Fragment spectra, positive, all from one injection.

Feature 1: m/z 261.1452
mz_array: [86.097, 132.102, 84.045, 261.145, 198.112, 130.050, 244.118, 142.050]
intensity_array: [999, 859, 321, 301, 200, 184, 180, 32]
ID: C11H20N2O5, seen as [M+H]+. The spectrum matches gamma-Glutamylleucine, CC(C)CC(N=C(O)CCC(N)C(=O)O)C(=O)O (MSI level 2). Regioisomers cannot be ruled out by MS2. RT = 2.8 min.
Assigned peaks: m/z 84.045 C4H6NO+ (loss of C7H15NO4); m/z 86.097 C5H12N+ (loss of C6H9NO5); m/z 130.050 C5H8NO3+ (loss of C6H13NO2); m/z 132.102 C6H14NO2+ (loss of C5H7NO3); m/z 142.050 C6H8NO3+ (loss of C5H13NO2); m/z 198.112 C10H16NO3+ (loss of CH5NO2); m/z 244.118 C11H18NO5+ (loss of NH3); m/z 261.145 precursor

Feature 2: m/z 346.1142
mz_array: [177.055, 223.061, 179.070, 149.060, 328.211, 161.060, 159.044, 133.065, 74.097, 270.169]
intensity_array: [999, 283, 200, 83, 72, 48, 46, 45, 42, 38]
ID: The ion is C14H20NO9+. Estimated probability 0.96. RT = 2.8 min.
Assigned peaks: m/z 133.065 C9H9O+; m/z 149.060 C9H9O2+ (loss of C5H11NO7); m/z 159.044 C10H7O2+ (loss of C4H13NO7); m/z 161.060 C10H9O2+ (loss of C4H11NO7); m/z 177.055 C10H9O3+ (loss of C4H11NO6); m/z 179.070 C10H11O3+ (loss of C4H9NO6); m/z 223.061 C11H11O5+ (loss of C3H9NO4)

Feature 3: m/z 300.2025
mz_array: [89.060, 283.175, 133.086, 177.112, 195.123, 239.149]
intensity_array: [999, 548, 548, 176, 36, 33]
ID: C12H26O7, seen as [M+NH4]+; assigned to Hexaethylene glycol, OCCOCCOCCOCCOCCOCCO. Estimated probability 0.95. RT = 2.8 min.
Assigned peaks: m/z 89.060 C4H9O2+; m/z 133.086 C6H13O3+ (loss of C6H17NO4); m/z 283.175 C12H27O7+ (loss of NH3)
Structure candidates for C12H26O7 [M+NH4]+, most likely first: Hexaethylene glycol, OCCOCCOCCOCCOCCOCCO, p=0.95; none of these, p=0.05

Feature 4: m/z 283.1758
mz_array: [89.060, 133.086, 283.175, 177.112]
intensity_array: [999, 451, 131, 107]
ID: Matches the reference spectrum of Hexaethylene glycol. Formula C12H26O7, ion [M+H]+, structure OCCOCCOCCOCCOCCOCCO. May be an in-source fragment of scan 3. RT = 2.8 min.
Assigned peaks: m/z 89.060 C4H9O2+ (loss of C8H18O5); m/z 133.086 C6H13O3+ (loss of C6H14O4); m/z 177.112 C8H17O4+ (loss of C4H10O3); m/z 283.175 precursor

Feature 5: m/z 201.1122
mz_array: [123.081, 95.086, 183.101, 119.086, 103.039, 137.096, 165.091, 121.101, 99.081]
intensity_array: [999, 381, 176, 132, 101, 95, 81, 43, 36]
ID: The ion is C10H17O4+. Estimated probability 0.99. RT = 2.9 min.
Assigned peaks: m/z 95.086 C7H11+ (loss of C3H6O4); m/z 103.039 C4H7O3+ (loss of C6H10O); m/z 119.086 C9H11+ (loss of CH6O4); m/z 121.101 C9H13+ (loss of CH4O4); m/z 123.081 C8H11O+ (loss of C2H6O3); m/z 137.096 C9H13O+ (loss of CH2O2 + H2O); m/z 165.091 C10H13O2+ (loss of 2 H2O); m/z 183.101 C10H15O3+ (loss of H2O)

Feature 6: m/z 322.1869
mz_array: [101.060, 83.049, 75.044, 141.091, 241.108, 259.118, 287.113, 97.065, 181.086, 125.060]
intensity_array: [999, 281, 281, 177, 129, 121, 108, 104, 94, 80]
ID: Likely formula C14H24O7 ([M+NH4]+, ion C14H28NO7+). Estimated probability 0.92. RT = 2.9 min.
Assigned peaks: m/z 75.044 C3H7O2+; m/z 83.049 C5H7O+; m/z 97.065 C6H9O+; m/z 101.060 C5H9O2+; m/z 125.060 C7H9O2+ (loss of C7H19NO5); m/z 141.091 C8H13O2+ (loss of C6H15NO5); m/z 241.108 C12H17O5+ (loss of C2H11NO2); m/z 259.118 C12H19O6+ (loss of C2H9NO)

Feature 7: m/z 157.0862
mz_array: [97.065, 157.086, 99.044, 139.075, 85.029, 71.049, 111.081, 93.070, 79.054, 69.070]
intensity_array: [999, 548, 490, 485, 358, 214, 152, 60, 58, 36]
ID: The ion is C8H13O3+. Estimated probability 1.00. RT = 2.9 min.
Assigned peaks: m/z 71.049 C4H7O+ (loss of C4H6O2); m/z 79.054 C6H7+ (loss of C2H6O3); m/z 85.029 C4H5O2+ (loss of C4H8O); m/z 93.070 C7H9+ (loss of CH2O2 + H2O); m/z 97.065 C6H9O+ (loss of C2H4O2); m/z 99.044 C5H7O2+ (loss of C3H6O); m/z 111.081 C7H11O+ (loss of CH2O2); m/z 139.075 C8H11O2+ (loss of H2O); m/z 157.086 precursor

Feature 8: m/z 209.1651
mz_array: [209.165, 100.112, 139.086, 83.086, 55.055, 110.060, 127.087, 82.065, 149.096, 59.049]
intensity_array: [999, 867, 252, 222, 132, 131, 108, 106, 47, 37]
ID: The ion is C12H21N2O+. Estimated probability 1.00. RT = 3.0 min.
Assigned peaks: m/z 55.055 C4H7+ (loss of C8H14N2O); m/z 59.049 C3H7O+ (loss of C9H14N2); m/z 82.065 C5H8N+ (loss of C7H13NO); m/z 83.086 C6H11+ (loss of C6H10N2O); m/z 100.112 C6H14N+ (loss of C6H7NO); m/z 110.060 C6H8NO+ (loss of C6H13N); m/z 127.087 C6H11N2O+ (loss of C6H10); m/z 139.086 C7H11N2O+ (loss of C5H10); m/z 149.096 C10H13O+ (loss of C2H8N2); m/z 209.165 precursor

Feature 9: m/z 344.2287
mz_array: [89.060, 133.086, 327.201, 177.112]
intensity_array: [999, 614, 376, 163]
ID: C14H30O8, seen as [M+NH4]+; assigned to heptaethylene glycol, OCCOCCOCCOCCOCCOCCOCCO. Estimated probability 0.96. RT = 3.0 min.
Assigned peaks: m/z 89.060 C4H9O2+; m/z 133.086 C6H13O3+; m/z 177.112 C8H17O4+ (loss of C6H17NO4); m/z 327.201 C14H31O8+ (loss of NH3)
Structure candidates for C14H30O8 [M+NH4]+, most likely first: heptaethylene glycol, OCCOCCOCCOCCOCCOCCOCCO, p=0.96; none of these, p=0.04

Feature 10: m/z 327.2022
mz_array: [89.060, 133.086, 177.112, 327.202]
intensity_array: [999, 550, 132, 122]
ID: The ion is C14H31O8+. Estimated probability 1.00. RT = 3.0 min.
Assigned peaks: m/z 89.060 C4H9O2+; m/z 133.086 C6H13O3+ (loss of C8H18O5); m/z 177.112 C8H17O4+ (loss of C6H14O4); m/z 327.202 precursor

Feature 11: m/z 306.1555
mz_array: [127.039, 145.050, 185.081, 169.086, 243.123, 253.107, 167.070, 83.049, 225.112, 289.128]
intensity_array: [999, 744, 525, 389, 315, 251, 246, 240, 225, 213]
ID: Likely formula C13H20O7 ([M+NH4]+, ion C13H24NO7+). Estimated probability 0.94. RT = 3.0 min.
Assigned peaks: m/z 83.049 C5H7O+; m/z 127.039 C6H7O3+ (loss of C7H17NO4); m/z 145.050 C6H9O4+ (loss of C7H15NO3); m/z 167.070 C9H11O3+ (loss of C4H13NO4); m/z 169.086 C9H13O3+ (loss of C4H11NO4); m/z 185.081 C9H13O4+ (loss of C4H11NO3); m/z 225.112 C12H17O4+ (loss of CH7NO3); m/z 243.123 C12H19O5+ (loss of CH5NO2); m/z 253.107 C13H17O5+ (loss of 2 H2O + NH3); m/z 289.128 C13H21O7+ (loss of NH3)

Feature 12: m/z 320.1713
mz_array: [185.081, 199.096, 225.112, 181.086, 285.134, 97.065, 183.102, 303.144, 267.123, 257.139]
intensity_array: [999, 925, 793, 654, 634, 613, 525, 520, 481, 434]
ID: The ion is C14H26NO7+. Estimated probability 0.92. RT = 3.0 min.
Assigned peaks: m/z 97.065 C6H9O+; m/z 183.102 C10H15O3+ (loss of C4H11NO4); m/z 185.081 C9H13O4+ (loss of C5H13NO3); m/z 199.096 C10H15O4+ (loss of C4H11NO3); m/z 225.112 C12H17O4+ (loss of C2H9NO3); m/z 257.139 C13H21O5+ (loss of CH5NO2); m/z 267.123 C14H19O5+ (loss of 2 H2O + NH3); m/z 285.134 C14H21O6+ (loss of H2O + NH3); m/z 303.144 C14H23O7+ (loss of NH3)

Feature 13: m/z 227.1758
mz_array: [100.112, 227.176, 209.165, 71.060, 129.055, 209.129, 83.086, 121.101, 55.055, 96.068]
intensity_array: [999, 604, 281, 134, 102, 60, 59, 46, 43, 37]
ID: The ion is C12H23N2O2+. Estimated probability 1.00. RT = 3.0 min.
Assigned peaks: m/z 55.055 C4H7+ (loss of C8H16N2O2); m/z 71.060 C3H7N2+ (loss of C9H16O2); m/z 83.086 C6H11+ (loss of C6H12N2O2); m/z 100.112 C6H14N+ (loss of C6H9NO2); m/z 121.101 C9H13+ (loss of C3H10N2O2); m/z 209.165 C12H21N2O+ (loss of H2O); m/z 227.176 precursor

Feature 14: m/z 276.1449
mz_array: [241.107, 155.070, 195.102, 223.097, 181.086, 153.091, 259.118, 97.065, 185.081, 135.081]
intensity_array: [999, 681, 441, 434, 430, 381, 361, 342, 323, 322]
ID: The ion is C12H22NO6+. Estimated probability 1.00. RT = 3.0 min.
Assigned peaks: m/z 97.065 C6H9O+ (loss of C6H13NO5); m/z 135.081 C9H11O+ (loss of C3H11NO5); m/z 153.091 C9H13O2+ (loss of C3H9NO4); m/z 155.070 C8H11O3+ (loss of C4H11NO3); m/z 181.086 C10H13O3+ (loss of C2H9NO3); m/z 185.081 C9H13O4+ (loss of C3H9NO2); m/z 195.102 C11H15O3+ (loss of CH7NO3); m/z 223.097 C12H15O4+ (loss of 2 H2O + NH3); m/z 241.107 C12H17O5+ (loss of H2O + NH3); m/z 259.118 C12H19O6+ (loss of NH3)

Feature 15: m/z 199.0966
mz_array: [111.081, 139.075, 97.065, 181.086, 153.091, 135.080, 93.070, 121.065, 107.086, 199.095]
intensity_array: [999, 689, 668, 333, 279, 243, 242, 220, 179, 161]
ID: The ion is C10H15O4+. Estimated probability 1.00. RT = 3.0 min.
Assigned peaks: m/z 93.070 C7H9+ (loss of C3H6O4); m/z 97.065 C6H9O+ (loss of C4H6O3); m/z 107.086 C8H11+ (loss of C2H4O4); m/z 111.081 C7H11O+ (loss of C3H4O3); m/z 121.065 C8H9O+ (loss of C2H6O3); m/z 135.080 C9H11O+ (loss of CH2O2 + H2O); m/z 139.075 C8H11O2+ (loss of C2H4O2); m/z 153.091 C9H13O2+ (loss of CH2O2); m/z 181.086 C10H13O3+ (loss of H2O); m/z 199.095 precursor

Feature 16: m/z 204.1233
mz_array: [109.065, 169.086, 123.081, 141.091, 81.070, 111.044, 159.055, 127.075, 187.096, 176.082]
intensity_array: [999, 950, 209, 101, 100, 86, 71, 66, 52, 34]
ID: The ion is C9H18NO4+. Estimated probability 1.00. RT = 3.1 min.
Assigned peaks: m/z 81.070 C6H9+ (loss of C3H9NO4); m/z 109.065 C7H9O+ (loss of C2H9NO3); m/z 111.044 C6H7O2+ (loss of C3H11NO2); m/z 123.081 C8H11O+ (loss of CH7NO3); m/z 127.075 C7H11O2+ (loss of C2H7NO2); m/z 141.091 C8H13O2+ (loss of CH5NO2); m/z 169.086 C9H13O3+ (loss of H2O + NH3); m/z 187.096 C9H15O4+ (loss of NH3)

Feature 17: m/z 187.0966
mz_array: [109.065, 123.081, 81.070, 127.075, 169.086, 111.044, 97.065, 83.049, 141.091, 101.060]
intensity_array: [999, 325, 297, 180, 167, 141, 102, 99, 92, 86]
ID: The ion is C9H15O4+. Estimated probability 0.99. RT = 3.1 min.
Assigned peaks: m/z 81.070 C6H9+ (loss of C3H6O4); m/z 83.049 C5H7O+ (loss of C4H8O3); m/z 97.065 C6H9O+ (loss of C3H6O3); m/z 101.060 C5H9O2+ (loss of C4H6O2); m/z 109.065 C7H9O+ (loss of C2H6O3); m/z 111.044 C6H7O2+ (loss of C3H8O2); m/z 123.081 C8H11O+ (loss of CH2O2 + H2O); m/z 127.075 C7H11O2+ (loss of C2H4O2); m/z 141.091 C8H13O2+ (loss of CH2O2); m/z 169.086 C9H13O3+ (loss of H2O)

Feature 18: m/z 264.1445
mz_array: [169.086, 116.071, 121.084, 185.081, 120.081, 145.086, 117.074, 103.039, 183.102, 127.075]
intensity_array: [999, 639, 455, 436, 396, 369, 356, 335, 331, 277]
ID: The ion is C11H22NO6+. Estimated probability 0.98. RT = 3.1 min.
Assigned peaks: m/z 103.039 C4H7O3+ (loss of C7H15NO3); m/z 127.075 C7H11O2+ (loss of C4H11NO4); m/z 145.086 C7H13O3+ (loss of C4H9NO3); m/z 169.086 C9H13O3+ (loss of C2H9NO3); m/z 183.102 C10H15O3+ (loss of CH7NO3); m/z 185.081 C9H13O4+ (loss of C2H9NO2)

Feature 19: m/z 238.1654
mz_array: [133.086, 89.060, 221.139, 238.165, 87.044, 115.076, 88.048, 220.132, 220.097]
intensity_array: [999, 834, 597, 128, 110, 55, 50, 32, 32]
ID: The ion is C10H24NO5+. Estimated probability 1.00. RT = 3.1 min.
Assigned peaks: m/z 87.044 C4H7O2+ (loss of C6H17NO3); m/z 89.060 C4H9O2+ (loss of C6H15NO3); m/z 115.076 C6H11O2+ (loss of C4H13NO3); m/z 133.086 C6H13O3+ (loss of C4H11NO2); m/z 221.139 C10H21O5+ (loss of NH3); m/z 238.165 precursor

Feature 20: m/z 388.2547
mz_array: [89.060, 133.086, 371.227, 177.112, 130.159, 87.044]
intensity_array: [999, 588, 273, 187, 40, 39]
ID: C16H34O9, seen as [M+NH4]+; assigned to Octaethylene glycol, OCCOCCOCCOCCOCCOCCOCCOCCO. Estimated probability 0.91. RT = 3.2 min.
Assigned peaks: m/z 89.060 C4H9O2+; m/z 133.086 C6H13O3+; m/z 177.112 C8H17O4+; m/z 371.227 C16H35O9+ (loss of NH3)
Structure candidates for C16H34O9 [M+NH4]+, most likely first: Octaethylene glycol, OCCOCCOCCOCCOCCOCCOCCOCCO, p=0.91; none of these, p=0.09

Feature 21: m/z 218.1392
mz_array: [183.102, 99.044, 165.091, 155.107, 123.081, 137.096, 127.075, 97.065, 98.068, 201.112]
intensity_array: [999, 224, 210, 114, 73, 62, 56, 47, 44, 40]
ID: Likely formula C10H16O4 ([M+NH4]+, ion C10H20NO4+). Estimated probability 0.98. RT = 3.2 min.
Assigned peaks: m/z 97.065 C6H9O+ (loss of C4H11NO3); m/z 99.044 C5H7O2+ (loss of C5H13NO2); m/z 123.081 C8H11O+ (loss of C2H9NO3); m/z 127.075 C7H11O2+ (loss of C3H9NO2); m/z 137.096 C9H13O+ (loss of CH7NO3); m/z 155.107 C9H15O2+ (loss of CH5NO2); m/z 165.091 C10H13O2+ (loss of 2 H2O + NH3); m/z 183.102 C10H15O3+ (loss of H2O + NH3)
Structure candidates for C10H16O4 [M+NH4]+, most likely first: 6,9-dioxo-decanoic acid, CC(=O)CCC(=O)CCCCC(=O)O, p=0.22; none of these, p=0.78

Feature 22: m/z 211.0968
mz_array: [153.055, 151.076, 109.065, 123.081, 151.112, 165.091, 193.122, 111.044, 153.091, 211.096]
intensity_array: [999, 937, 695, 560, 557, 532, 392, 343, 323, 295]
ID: The ion is C11H15O4+. Estimated probability 1.00. RT = 3.2 min.
Assigned peaks: m/z 109.065 C7H9O+ (loss of C4H6O3); m/z 111.044 C6H7O2+ (loss of C5H8O2); m/z 123.081 C8H11O+ (loss of C3H4O3); m/z 151.076 C9H11O2+ (loss of C2H4O2); m/z 153.055 C8H9O3+ (loss of C3H6O); m/z 153.091 C9H13O2+ (loss of C2H2O2); m/z 165.091 C10H13O2+ (loss of CH2O2); m/z 211.096 precursor

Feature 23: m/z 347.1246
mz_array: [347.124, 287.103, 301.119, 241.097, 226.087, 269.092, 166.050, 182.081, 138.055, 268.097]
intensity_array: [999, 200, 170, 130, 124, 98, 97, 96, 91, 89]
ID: Likely formula C17H18N2O6 ([M+H]+, ion C17H19N2O6+). Estimated probability 0.81. RT = 3.2 min.
Assigned peaks: m/z 138.055 C7H8NO2+; m/z 166.050 C8H8NO3+ (loss of C9H11NO3); m/z 182.081 C9H12NO3+ (loss of C8H7NO3); m/z 226.087 C14H12NO2+ (loss of C3H7NO4); m/z 241.097 C14H13N2O2+ (loss of C3H6O4); m/z 268.097 C16H14NO3+ (loss of CH5NO3); m/z 269.092 C15H13N2O3+ (loss of C2H6O3); m/z 287.103 C15H15N2O4+ (loss of C2H4O2); m/z 301.119 C16H17N2O4+ (loss of CH2O2); m/z 347.124 precursor

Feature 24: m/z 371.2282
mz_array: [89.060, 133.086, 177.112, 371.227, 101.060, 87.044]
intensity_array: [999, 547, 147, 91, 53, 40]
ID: C16H34O9, seen as [M+H]+; assigned to Octaethylene glycol, OCCOCCOCCOCCOCCOCCOCCOCCO. Estimated probability 0.90. RT = 3.2 min.
Assigned peaks: m/z 89.060 C4H9O2+; m/z 101.060 C5H9O2+; m/z 133.086 C6H13O3+; m/z 177.112 C8H17O4+ (loss of C8H18O5); m/z 371.227 precursor
Structure candidates for C16H34O9 [M+H]+, most likely first: Octaethylene glycol, OCCOCCOCCOCCOCCOCCOCCOCCO, p=0.90; none of these, p=0.10

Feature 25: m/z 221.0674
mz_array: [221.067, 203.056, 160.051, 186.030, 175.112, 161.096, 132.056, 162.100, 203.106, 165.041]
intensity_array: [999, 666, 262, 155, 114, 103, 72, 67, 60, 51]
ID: [M+H]+ of C9H8N4O3. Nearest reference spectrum 6-propionylpteridine-2,4(1H,3H)-dione, CCC(=O)c1cnc2[nH]c(=O)[nH]c(=O)c2n1; the fit is partial, so an isomer is as likely. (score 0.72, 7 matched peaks). RT = 3.2 min.
Assigned peaks: m/z 132.056 C7H6N3+ (loss of C2H3NO3); m/z 160.051 C8H6N3O+ (loss of CH3NO2); m/z 165.041 C6H5N4O2+ (loss of C3H4O); m/z 203.056 C9H7N4O2+ (loss of H2O); m/z 221.067 precursor

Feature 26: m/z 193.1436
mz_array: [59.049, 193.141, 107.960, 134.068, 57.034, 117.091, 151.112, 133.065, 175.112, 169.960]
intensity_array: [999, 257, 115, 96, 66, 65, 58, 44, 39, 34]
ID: Likely formula C9H20O4 ([M+H]+, ion C9H21O4+). Likely class: Organooxygen compounds. Estimated probability 0.94. RT = 3.2 min.
Assigned peaks: m/z 57.034 C3H5O+ (loss of C6H16O3); m/z 59.049 C3H7O+ (loss of C6H14O3); m/z 117.091 C6H13O2+ (loss of C3H8O2)
Structure candidates for C9H20O4 [M+H]+, most likely first: 2-[2-(2-hydroxypropoxy)propoxy]propan-1-ol, CC(O)COC(C)COC(C)CO, p=0.33; 3-[3-(3-hydroxypropoxy)propoxy]propan-1-ol, OCCCOCCCOCCCO, p=0.07; none of these, p=0.60

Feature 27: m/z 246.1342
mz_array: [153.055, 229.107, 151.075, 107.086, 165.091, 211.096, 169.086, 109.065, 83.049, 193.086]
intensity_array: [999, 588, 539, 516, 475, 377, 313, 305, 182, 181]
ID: Likely formula C11H16O5 ([M+NH4]+, ion C11H20NO5+). Estimated probability 0.99. RT = 3.2 min.
Assigned peaks: m/z 83.049 C5H7O+ (loss of C6H13NO4); m/z 107.086 C8H11+ (loss of C3H9NO5); m/z 109.065 C7H9O+ (loss of C4H11NO4); m/z 151.075 C9H11O2+ (loss of C2H9NO3); m/z 153.055 C8H9O3+ (loss of C3H11NO2); m/z 165.091 C10H13O2+ (loss of CH7NO3); m/z 169.086 C9H13O3+ (loss of C2H7NO2); m/z 193.086 C11H13O3+ (loss of 2 H2O + NH3); m/z 211.096 C11H15O4+ (loss of H2O + NH3); m/z 229.107 C11H17O5+ (loss of NH3)

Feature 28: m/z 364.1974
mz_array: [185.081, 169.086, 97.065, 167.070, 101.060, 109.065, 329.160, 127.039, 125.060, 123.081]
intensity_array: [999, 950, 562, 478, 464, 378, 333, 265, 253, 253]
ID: The ion is C16H30NO8+. Estimated probability 0.98. RT = 3.3 min.
Assigned peaks: m/z 97.065 C6H9O+; m/z 101.060 C5H9O2+; m/z 109.065 C7H9O+; m/z 123.081 C8H11O+; m/z 125.060 C7H9O2+; m/z 127.039 C6H7O3+; m/z 167.070 C9H11O3+ (loss of C7H19NO5); m/z 169.086 C9H13O3+ (loss of C7H17NO5); m/z 185.081 C9H13O4+ (loss of C7H17NO4); m/z 329.160 C16H25O7+ (loss of H2O + NH3)

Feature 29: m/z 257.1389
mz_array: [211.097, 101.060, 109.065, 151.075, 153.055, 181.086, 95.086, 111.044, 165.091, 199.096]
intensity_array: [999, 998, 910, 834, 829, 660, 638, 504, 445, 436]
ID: The ion is C13H21O5+. Estimated probability 0.99. RT = 3.3 min.
Assigned peaks: m/z 95.086 C7H11+ (loss of C6H10O5); m/z 101.060 C5H9O2+ (loss of C8H12O3); m/z 109.065 C7H9O+ (loss of C6H12O4); m/z 111.044 C6H7O2+ (loss of C7H14O3); m/z 151.075 C9H11O2+ (loss of C4H10O3); m/z 153.055 C8H9O3+ (loss of C5H12O2); m/z 165.091 C10H13O2+ (loss of C3H8O3); m/z 181.086 C10H13O3+ (loss of C3H8O2); m/z 199.096 C10H15O4+ (loss of C3H6O); m/z 211.097 C11H15O4+ (loss of C2H6O)

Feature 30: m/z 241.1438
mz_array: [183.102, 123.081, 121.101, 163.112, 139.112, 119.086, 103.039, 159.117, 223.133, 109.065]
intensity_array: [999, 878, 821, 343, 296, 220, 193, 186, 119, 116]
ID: Likely formula C13H20O4 ([M+H]+, ion C13H21O4+). Estimated probability 0.95. RT = 3.3 min.
Assigned peaks: m/z 103.039 C4H7O3+ (loss of C9H14O); m/z 109.065 C7H9O+ (loss of C6H12O3); m/z 119.086 C9H11+ (loss of C4H10O4); m/z 121.101 C9H13+ (loss of C4H8O4); m/z 123.081 C8H11O+ (loss of C5H10O3); m/z 139.112 C9H15O+ (loss of C4H6O3); m/z 159.117 C12H15+ (loss of CH6O4); m/z 163.112 C11H15O+ (loss of C2H6O3); m/z 183.102 C10H15O3+ (loss of C3H6O); m/z 223.133 C13H19O3+ (loss of H2O)

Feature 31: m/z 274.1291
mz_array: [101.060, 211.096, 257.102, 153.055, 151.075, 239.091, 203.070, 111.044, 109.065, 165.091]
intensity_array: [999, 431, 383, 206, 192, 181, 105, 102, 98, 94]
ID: Likely formula C12H16O6 ([M+NH4]+, ion C12H20NO6+). Estimated probability 0.98. RT = 3.3 min.
Assigned peaks: m/z 101.060 C5H9O2+ (loss of C7H11NO4); m/z 109.065 C7H9O+ (loss of C5H11NO5); m/z 111.044 C6H7O2+ (loss of C6H13NO4); m/z 151.075 C9H11O2+ (loss of C3H9NO4); m/z 153.055 C8H9O3+ (loss of C4H11NO3); m/z 165.091 C10H13O2+ (loss of C2H7NO4); m/z 203.070 C12H11O3+ (loss of H9NO3); m/z 211.096 C11H15O4+ (loss of CH5NO2); m/z 239.091 C12H15O5+ (loss of H2O + NH3); m/z 257.102 C12H17O6+ (loss of NH3)

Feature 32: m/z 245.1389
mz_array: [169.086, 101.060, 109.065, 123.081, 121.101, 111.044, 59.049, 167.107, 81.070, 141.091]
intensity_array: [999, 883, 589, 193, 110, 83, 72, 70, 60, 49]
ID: The ion is C12H21O5+. Estimated probability 0.98. RT = 3.3 min.
Assigned peaks: m/z 59.049 C3H7O+ (loss of C9H14O4); m/z 81.070 C6H9+ (loss of C6H12O5); m/z 101.060 C5H9O2+ (loss of C7H12O3); m/z 109.065 C7H9O+ (loss of C5H12O4); m/z 111.044 C6H7O2+ (loss of C6H14O3); m/z 121.101 C9H13+ (loss of C3H8O5); m/z 123.081 C8H11O+ (loss of C4H10O4); m/z 141.091 C8H13O2+ (loss of C4H8O3); m/z 167.107 C10H15O2+ (loss of C2H6O3); m/z 169.086 C9H13O3+ (loss of C3H8O2)

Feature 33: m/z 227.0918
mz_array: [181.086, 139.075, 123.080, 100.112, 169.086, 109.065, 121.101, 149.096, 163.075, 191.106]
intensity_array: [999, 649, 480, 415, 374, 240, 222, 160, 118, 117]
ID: Likely formula C11H14O5 ([M+H]+, ion C11H15O5+). Estimated probability 0.95. RT = 3.3 min.
Assigned peaks: m/z 109.065 C7H9O+ (loss of C4H6O4); m/z 121.101 C9H13+ (loss of C2H2O5); m/z 123.080 C8H11O+ (loss of C3H4O4); m/z 139.075 C8H11O2+ (loss of C3H4O3); m/z 149.096 C10H13O+ (loss of CH2O4); m/z 163.075 C10H11O2+ (loss of CH2O2 + H2O); m/z 169.086 C9H13O3+ (loss of C2H2O2); m/z 181.086 C10H13O3+ (loss of CH2O2)

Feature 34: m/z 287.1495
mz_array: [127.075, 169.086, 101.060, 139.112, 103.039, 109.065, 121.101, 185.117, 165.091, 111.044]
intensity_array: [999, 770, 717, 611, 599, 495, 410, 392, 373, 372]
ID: The ion is C14H23O6+. Estimated probability 0.93. RT = 3.3 min.
Assigned peaks: m/z 101.060 C5H9O2+ (loss of C9H14O4); m/z 103.039 C4H7O3+ (loss of C10H16O3); m/z 109.065 C7H9O+ (loss of C7H14O5); m/z 111.044 C6H7O2+ (loss of C8H16O4); m/z 121.101 C9H13+ (loss of C5H10O6); m/z 127.075 C7H11O2+ (loss of C7H12O4); m/z 139.112 C9H15O+ (loss of C5H8O5); m/z 165.091 C10H13O2+ (loss of C4H10O4); m/z 169.086 C9H13O3+ (loss of C5H10O3); m/z 185.117 C10H17O3+ (loss of C4H6O3)

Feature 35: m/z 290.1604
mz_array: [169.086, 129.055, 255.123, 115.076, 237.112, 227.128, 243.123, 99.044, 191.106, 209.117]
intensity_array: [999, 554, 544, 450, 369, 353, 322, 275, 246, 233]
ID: Unassigned. RT = 3.3 min

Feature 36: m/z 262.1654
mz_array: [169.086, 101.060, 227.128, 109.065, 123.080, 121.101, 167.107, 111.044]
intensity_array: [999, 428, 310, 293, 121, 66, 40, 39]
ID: Likely formula C12H20O5 ([M+NH4]+, ion C12H24NO5+). Estimated probability 0.97. RT = 3.3 min.
Assigned peaks: m/z 101.060 C5H9O2+ (loss of C7H15NO3); m/z 109.065 C7H9O+ (loss of C5H15NO4); m/z 121.101 C9H13+ (loss of C3H11NO5); m/z 123.080 C8H11O+ (loss of C4H13NO4); m/z 169.086 C9H13O3+ (loss of C3H11NO2); m/z 227.128 C12H19O4+ (loss of H2O + NH3)

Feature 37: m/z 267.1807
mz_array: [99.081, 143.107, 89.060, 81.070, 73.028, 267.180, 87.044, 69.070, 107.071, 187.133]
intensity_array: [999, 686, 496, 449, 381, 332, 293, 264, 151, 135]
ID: Likely formula C12H26O6 ([M+H]+, ion C12H27O6+). Estimated probability 0.97. RT = 3.3 min.
Assigned peaks: m/z 69.070 C5H9+ (loss of C7H18O6); m/z 73.028 C3H5O2+ (loss of C9H22O4); m/z 81.070 C6H9+ (loss of C6H18O6); m/z 87.044 C4H7O2+ (loss of C8H20O4); m/z 89.060 C4H9O2+ (loss of C8H18O4); m/z 99.081 C6H11O+ (loss of C6H16O5); m/z 107.071 C4H11O3+ (loss of C8H16O3); m/z 143.107 C8H15O2+ (loss of C4H12O4); m/z 187.133 C10H19O3+ (loss of C2H8O3); m/z 267.180 precursor
Structure candidates for C12H26O6 [M+H]+, most likely first: CCC(CO)(COCCO)COCCOCCO (in silico), p=0.09; 2-[2,2-bis(2-hydroxyethoxymethyl)butoxy]ethanol, CCC(COCCO)(COCCO)COCCO, p=0.03; none of these, p=0.88

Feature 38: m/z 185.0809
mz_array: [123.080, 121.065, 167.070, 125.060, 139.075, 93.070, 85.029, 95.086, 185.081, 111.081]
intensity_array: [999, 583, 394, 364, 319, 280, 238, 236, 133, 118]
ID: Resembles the [M+H]+ spectrum of Hydroxyphenyllactic acid (O=C(O)C(O)Cc1ccc(O)cc1, m/z 183.0652); the precursor differs by +H2. Ion C9H13O4+, neutral C9H12O4. The link is tentative. RT = 3.3 min.
Assigned peaks: m/z 85.029 C4H5O2+ (loss of C5H8O2); m/z 93.070 C7H9+ (loss of C2H4O4); m/z 95.086 C7H11+ (loss of C2H2O4); m/z 111.081 C7H11O+ (loss of C2H2O3); m/z 121.065 C8H9O+ (loss of CH2O2 + H2O); m/z 123.080 C8H11O+ (loss of CH2O3); m/z 125.060 C7H9O2+ (loss of C2H4O2); m/z 139.075 C8H11O2+ (loss of CH2O2); m/z 167.070 C9H11O3+ (loss of H2O); m/z 185.081 precursor

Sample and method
Organism listed for the study: Cyanobacteria
Mass spectrometer: Q Exactive
Preparation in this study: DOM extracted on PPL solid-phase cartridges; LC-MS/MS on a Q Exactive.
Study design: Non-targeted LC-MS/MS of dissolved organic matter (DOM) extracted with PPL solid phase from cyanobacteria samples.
Extract: PPL solid phase extraction
Material: dissolved organic matter PPL extract
Title: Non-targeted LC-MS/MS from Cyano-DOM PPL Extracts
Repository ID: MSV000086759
